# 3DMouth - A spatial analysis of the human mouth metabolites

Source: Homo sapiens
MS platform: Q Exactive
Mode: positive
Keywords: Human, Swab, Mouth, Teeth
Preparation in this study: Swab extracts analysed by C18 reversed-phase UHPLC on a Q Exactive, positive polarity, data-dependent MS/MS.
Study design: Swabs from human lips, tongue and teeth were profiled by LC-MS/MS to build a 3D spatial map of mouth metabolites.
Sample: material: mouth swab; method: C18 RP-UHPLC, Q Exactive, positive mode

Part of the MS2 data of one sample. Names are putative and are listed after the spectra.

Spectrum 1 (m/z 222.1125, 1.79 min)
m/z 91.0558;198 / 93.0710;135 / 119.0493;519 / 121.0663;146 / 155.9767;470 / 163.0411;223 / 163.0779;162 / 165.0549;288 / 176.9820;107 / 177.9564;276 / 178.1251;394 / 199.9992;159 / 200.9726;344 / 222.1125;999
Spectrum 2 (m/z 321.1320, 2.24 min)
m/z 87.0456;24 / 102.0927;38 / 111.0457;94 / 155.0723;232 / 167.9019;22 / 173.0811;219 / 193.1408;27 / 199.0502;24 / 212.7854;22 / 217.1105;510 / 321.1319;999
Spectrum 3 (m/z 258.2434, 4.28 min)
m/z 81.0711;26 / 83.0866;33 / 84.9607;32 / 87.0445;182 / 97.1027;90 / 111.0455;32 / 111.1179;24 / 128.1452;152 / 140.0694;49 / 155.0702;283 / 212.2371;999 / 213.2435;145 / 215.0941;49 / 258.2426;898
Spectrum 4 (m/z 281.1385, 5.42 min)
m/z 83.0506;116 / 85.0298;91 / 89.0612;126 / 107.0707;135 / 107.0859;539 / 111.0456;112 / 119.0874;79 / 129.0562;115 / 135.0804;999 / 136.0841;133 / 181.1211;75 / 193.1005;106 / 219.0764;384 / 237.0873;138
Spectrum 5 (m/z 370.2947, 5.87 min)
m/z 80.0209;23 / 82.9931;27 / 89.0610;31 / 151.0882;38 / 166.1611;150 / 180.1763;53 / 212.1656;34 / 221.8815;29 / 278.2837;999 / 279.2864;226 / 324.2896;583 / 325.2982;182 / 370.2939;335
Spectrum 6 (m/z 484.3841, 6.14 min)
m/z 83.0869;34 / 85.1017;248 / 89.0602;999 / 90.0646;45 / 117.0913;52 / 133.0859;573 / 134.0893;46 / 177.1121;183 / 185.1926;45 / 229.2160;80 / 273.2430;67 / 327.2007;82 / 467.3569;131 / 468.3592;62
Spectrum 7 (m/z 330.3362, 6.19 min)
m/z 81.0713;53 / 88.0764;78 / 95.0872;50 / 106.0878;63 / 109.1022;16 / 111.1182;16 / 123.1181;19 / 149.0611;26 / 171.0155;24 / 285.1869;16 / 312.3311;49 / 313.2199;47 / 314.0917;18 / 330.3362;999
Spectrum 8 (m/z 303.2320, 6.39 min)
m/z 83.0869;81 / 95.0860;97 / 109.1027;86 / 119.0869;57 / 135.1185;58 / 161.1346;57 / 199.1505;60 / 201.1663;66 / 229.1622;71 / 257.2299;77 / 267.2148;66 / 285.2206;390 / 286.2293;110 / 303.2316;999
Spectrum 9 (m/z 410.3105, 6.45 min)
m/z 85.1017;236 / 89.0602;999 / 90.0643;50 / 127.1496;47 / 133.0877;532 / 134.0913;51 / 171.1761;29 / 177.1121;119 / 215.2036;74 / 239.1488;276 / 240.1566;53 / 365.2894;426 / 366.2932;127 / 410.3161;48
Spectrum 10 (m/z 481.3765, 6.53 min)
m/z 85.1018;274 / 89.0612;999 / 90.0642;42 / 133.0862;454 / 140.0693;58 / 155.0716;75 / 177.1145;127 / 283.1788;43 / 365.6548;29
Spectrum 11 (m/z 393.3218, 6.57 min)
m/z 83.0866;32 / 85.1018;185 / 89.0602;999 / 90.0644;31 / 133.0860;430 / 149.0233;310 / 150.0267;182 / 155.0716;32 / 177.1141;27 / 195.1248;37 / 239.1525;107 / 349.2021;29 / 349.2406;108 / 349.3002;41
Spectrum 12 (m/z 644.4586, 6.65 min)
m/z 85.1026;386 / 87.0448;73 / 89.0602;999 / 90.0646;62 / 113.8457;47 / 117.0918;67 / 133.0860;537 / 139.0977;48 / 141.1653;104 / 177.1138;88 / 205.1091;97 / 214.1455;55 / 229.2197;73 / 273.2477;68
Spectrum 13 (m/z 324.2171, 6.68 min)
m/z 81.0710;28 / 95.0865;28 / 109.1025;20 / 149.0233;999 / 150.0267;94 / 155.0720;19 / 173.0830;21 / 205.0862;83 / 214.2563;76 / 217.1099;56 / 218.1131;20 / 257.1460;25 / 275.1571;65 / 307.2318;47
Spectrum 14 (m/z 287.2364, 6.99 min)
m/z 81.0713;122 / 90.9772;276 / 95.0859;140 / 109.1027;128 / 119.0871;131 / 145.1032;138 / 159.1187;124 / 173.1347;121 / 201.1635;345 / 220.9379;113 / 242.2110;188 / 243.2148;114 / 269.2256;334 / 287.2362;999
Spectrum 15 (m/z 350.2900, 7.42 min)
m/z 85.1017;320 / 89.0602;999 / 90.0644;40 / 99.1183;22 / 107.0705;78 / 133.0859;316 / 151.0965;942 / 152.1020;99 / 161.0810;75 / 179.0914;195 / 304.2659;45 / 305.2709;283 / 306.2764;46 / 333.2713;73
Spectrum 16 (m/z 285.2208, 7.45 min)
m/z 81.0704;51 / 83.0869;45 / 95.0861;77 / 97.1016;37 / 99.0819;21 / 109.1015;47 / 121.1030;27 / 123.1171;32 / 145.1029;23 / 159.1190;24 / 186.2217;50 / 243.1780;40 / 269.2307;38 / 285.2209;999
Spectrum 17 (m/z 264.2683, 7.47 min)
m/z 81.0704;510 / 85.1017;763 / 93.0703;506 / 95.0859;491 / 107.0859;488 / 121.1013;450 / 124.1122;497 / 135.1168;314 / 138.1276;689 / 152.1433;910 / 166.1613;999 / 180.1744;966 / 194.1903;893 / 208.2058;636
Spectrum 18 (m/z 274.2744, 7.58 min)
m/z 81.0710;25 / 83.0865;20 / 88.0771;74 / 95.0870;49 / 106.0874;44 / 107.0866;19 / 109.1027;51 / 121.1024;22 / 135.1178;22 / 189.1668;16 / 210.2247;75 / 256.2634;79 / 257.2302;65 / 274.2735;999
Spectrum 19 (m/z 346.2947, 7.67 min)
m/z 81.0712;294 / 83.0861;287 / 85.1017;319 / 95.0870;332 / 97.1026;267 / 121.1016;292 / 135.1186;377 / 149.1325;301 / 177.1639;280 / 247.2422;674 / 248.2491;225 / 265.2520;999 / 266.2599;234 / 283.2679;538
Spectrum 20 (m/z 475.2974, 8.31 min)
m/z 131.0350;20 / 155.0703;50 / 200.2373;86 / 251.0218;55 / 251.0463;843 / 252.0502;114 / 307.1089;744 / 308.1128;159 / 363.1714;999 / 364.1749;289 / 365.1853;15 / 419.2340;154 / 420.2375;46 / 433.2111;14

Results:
1 (222.1125): Composition C12H16NO3+; not identified further.
Peaks: 91.0558: C7H7+; 93.0710: C7H9+; 119.0493: C8H7O+; 121.0663: C8H9O+; 163.0411: C9H7O3+ (loss of C3H9N); 163.0779: C10H11O2+ (loss of C2H5NO); 165.0549: C9H9O3+ (loss of C3H7N); 178.1251: C11H16NO+ (loss of CO2); 222.1125: precursor
2 (321.1320): Not annotated.
3 (258.2434): Ion C15H32NO2+, likely [M+H]+ of C15H31NO2; structure open.
Peaks: 87.0445: C4H7O2+; 97.1027: C7H13+; 128.1452: C8H18N+; 212.2371: C14H30N+ (loss of CH2O2); 258.2426: precursor
Possible structures for C15H31NO2 [M+H]+ (probability): CCCCCCCC(NCCCCCC)C(=O)O (in silico): 11%; 2-aminopentadecanoic acid, CCCCCCCCCCCCCC(N)C(=O)O: 8%; CCCCCCCNC(CCCCCC)C(=O)O (in silico): 3%; something else: 78%
4 (281.1385): Composition C15H21O5+; not identified further.
Peaks: 83.0506: C5H7O+; 85.0298: C4H5O2+; 89.0612: C4H9O2+; 107.0707: C4H11O3+; 107.0859: C8H11+; 111.0456: C6H7O2+; 119.0874: C9H11+; 129.0562: C6H9O3+; 135.0804: C9H11O+
Possible structures for C15H22O6 [M+H-H2O]+ (probability): Cc1ccc(C2OC(CO)C(O)C(C(O)CO)O2)cc1C: 9%; Cc1ccc(C2OCC(O)C(C(O)C(O)CO)O2)c(C)c1: 5%; something else: 86%
5 (370.2947): Composition C21H40NO4+; not identified further.
Peaks: 166.1611: C11H20N+; 180.1763: C12H22N+; 278.2837: C19H36N+ (loss of C2H4O4); 324.2896: C20H38NO2+ (loss of CH2O2); 370.2939: precursor
6 (484.3841): Ion C24H54NO8+, likely [M+NH4]+ of C24H50O8; structure open.
Peaks: 85.1017: C6H13+; 89.0602: C4H9O2+; 117.0913: C6H13O2+; 133.0859: C6H13O3+; 177.1121: C8H17O4+; 185.1926: C12H25O+; 229.2160: C14H29O2+; 327.2007: C14H31O8+; 467.3569: C24H51O8+ (loss of NH3)
Possible structures for C24H50O8 [M+NH4]+ (probability): CCCCCCCCCCOCCOCCOCCOCCOCCOCCOCCO: 50%; something else: 50%
7 (330.3362): Composition C20H44NO2+; not identified further.
Peaks: 81.0713: C6H9+; 88.0764: C4H10NO+; 95.0872: C7H11+; 106.0878: C4H12NO2+; 109.1022: C8H13+; 111.1182: C8H15+; 123.1181: C9H15+; 330.3362: precursor
Possible structures for C20H40O2 [M+NH4]+ (probability): eicosanoate, CCCCCCCCCCCCCCCCCCCC(=O)O: 28%; Methyl nonadecanoate, CCCCCCCCCCCCCCCCCCC(=O)OC: 4%; something else: 68%
8 (303.2320): Composition C20H31O2+; not identified further.
Peaks: 83.0869: C6H11+; 95.0860: C7H11+; 109.1027: C8H13+; 119.0869: C9H11+; 135.1185: C10H15+; 161.1346: C12H17+; 199.1505: C15H19+; 201.1663: C15H21+; 229.1622: C16H21O+ (loss of C4H10O); 257.2299: C19H29+ (loss of CH2O2); 267.2148: C20H27+ (loss of 2 H2O); 285.2206: C20H29O+ (loss of H2O); 303.2316: precursor
9 (410.3105): Ion C20H44NO7+, likely [M+NH4]+ of C20H40O7; structure open.
Peaks: 85.1017: C6H13+; 89.0602: C4H9O2+; 127.1496: C9H19+; 133.0877: C6H13O3+; 177.1121: C8H17O4+; 215.2036: C13H27O2+; 239.1488: C10H23O6+; 365.2894: C19H41O6+ (loss of CH3NO); 410.3161: precursor
Possible structures for C20H40O7 [M+NH4]+ (probability): CCCCCCCCCOCCOCCOCCOCCOCCOC=O (in silico): 14%; something else: 86%
10 (481.3765): Ion C25H53O8+, likely [M+H]+ of C25H52O8; structure open. Likely class: Organooxygen compounds.
Peaks: 85.1018: C6H13+; 89.0612: C4H9O2+; 133.0862: C6H13O3+; 155.0716: C8H11O3+; 177.1145: C8H17O4+; 283.1788: C12H27O7+
Possible structures for C25H52O8 [M+H]+ (probability): CCCCCCCCCCCOCCOCCOCCOCCOCCOCCOCCO: 30%; something else: 70%
11 (393.3218): Composition C21H45O6+; not identified further.
Peaks: 85.1018: C6H13+; 239.1525: C10H23O6+; 349.3002: C19H41O5+ (loss of C2H4O)
12 (644.4586): Ion C31H66NO12+, likely [M+NH4]+ of C31H62O12; structure open.
Peaks: 85.1026: C6H13+; 87.0448: C4H7O2+; 89.0602: C4H9O2+; 117.0918: C6H13O2+; 133.0860: C6H13O3+; 141.1653: C10H21+; 177.1138: C8H17O4+; 205.1091: C9H17O5+; 214.1455: C11H20NO3+; 229.2197: C14H29O2+
Possible structures for C31H62O12 [M+NH4]+ (probability): CCCCCCCCCCOCCOCCOCCOCCOCCOCCOCCOCCOCCOCCC(=O)O: 25%; CCCCCCCCCCOCCOCCOCCOCCOCCOCCOCCOCCOCCOCCOC=O (in silico): 4%; something else: 71%
13 (324.2171): Ion C18H30NO4+, likely [M+NH4]+ of C18H26O4; structure open.
Peaks: 149.0233: C8H5O3+
14 (287.2364): Composition C18H32NaO+; not identified further. This ion alone may not settle the call.
Peaks: 81.0713: C6H9+; 95.0859: C7H11+; 109.1027: C8H13+; 119.0871: C9H11+; 287.2362: precursor
15 (350.2900): Ion C18H40NO5+, likely [M+NH4]+ of C18H36O5; structure open.
Peaks: 85.1017: C6H13+; 107.0705: C4H11O3+; 151.0965: C6H15O4+; 161.0810: C7H13O4+; 179.0914: C7H15O5+; 305.2709: C17H37O4+ (loss of CH3NO)
Possible structures for C18H36O5 [M+NH4]+ (probability): CCCCCCCCCCCOCCOCCOCCOC=O (in silico): 15%; something else: 85%
16 (285.2208): Composition C20H29O+; not identified further. Likely class: Prenol lipids.
Peaks: 81.0704: C6H9+; 83.0869: C6H11+; 95.0861: C7H11+; 97.1016: C7H13+; 99.0819: C6H11O+; 109.1015: C8H13+; 121.1030: C9H13+; 123.1171: C9H15+; 145.1029: C11H13+; 159.1190: C12H15+; 243.1780: C17H23O+ (loss of C3H6); 285.2209: precursor
17 (264.2683): Composition C18H34N+; not identified further.
Peaks: 81.0704: C6H9+; 85.1017: C6H13+; 93.0703: C7H9+; 95.0859: C7H11+; 107.0859: C8H11+; 121.1013: C9H13+; 124.1122: C8H14N+; 135.1168: C10H15+; 138.1276: C9H16N+; 152.1433: C10H18N+; 166.1613: C11H20N+ (loss of C7H14); 180.1744: C12H22N+ (loss of C6H12); 194.1903: C13H24N+ (loss of C5H10); 208.2058: C14H26N+ (loss of C4H8)
18 (274.2744): Composition C16H36NO2+; not identified further.
Peaks: 81.0710: C6H9+; 83.0865: C6H11+; 95.0870: C7H11+; 107.0866: C8H11+; 109.1027: C8H13+; 121.1024: C9H13+; 135.1178: C10H15+; 210.2247: C14H28N+ (loss of C2H8O2); 256.2634: C16H34NO+ (loss of H2O); 274.2735: precursor
19 (346.2947): Ion C19H40NO4+, likely [M+NH4]+ of C19H36O4; structure open.
Peaks: 81.0712: C6H9+; 83.0861: C6H11+; 85.1017: C6H13+; 95.0870: C7H11+; 97.1026: C7H13+; 121.1016: C9H13+; 135.1186: C10H15+; 149.1325: C11H17+; 177.1639: C13H21+; 247.2422: C18H31+ (loss of CH9NO4); 265.2520: C18H33O+ (loss of CH7NO3)
20 (475.2974): Ion C28H44O4P+, likely [M+H]+ of C28H43O4P; structure open.
Peaks: 251.0463: C12H12O4P+; 307.1089: C16H20O4P+; 363.1714: C20H28O4P+; 419.2340: C24H36O4P+ (loss of C4H8)
Possible structures for C28H43O4P [M+H]+ (probability): bis(2,4-ditert-butylphenyl) hydrogen phosphate, CC(C)(C)c1ccc(OP(=O)(O)Oc2ccc(C(C)(C)C)cc2C(C)(C)C)c(C(C)(C)C)c1: 30%; bis(2,6-ditert-butylphenyl) hydrogen phosphate, CC(C)(C)c1cccc(C(C)(C)C)c1OP(=O)(O)Oc1c(C(C)(C)C)cccc1C(C)(C)C: 7%; CC(C)(C)CC(C)(C)c1ccc(OP(=O)(O)Oc2ccc(C(C)(C)CC(C)(C)C)cc2)cc1: 4%; bis(3,5-ditert-butylphenyl) hydrogen phosphate, CC(C)(C)c1cc(OP(=O)(O)Oc2cc(C(C)(C)C)cc(C(C)(C)C)c2)cc(C(C)(C)C)c1: 3%; something else: 56%
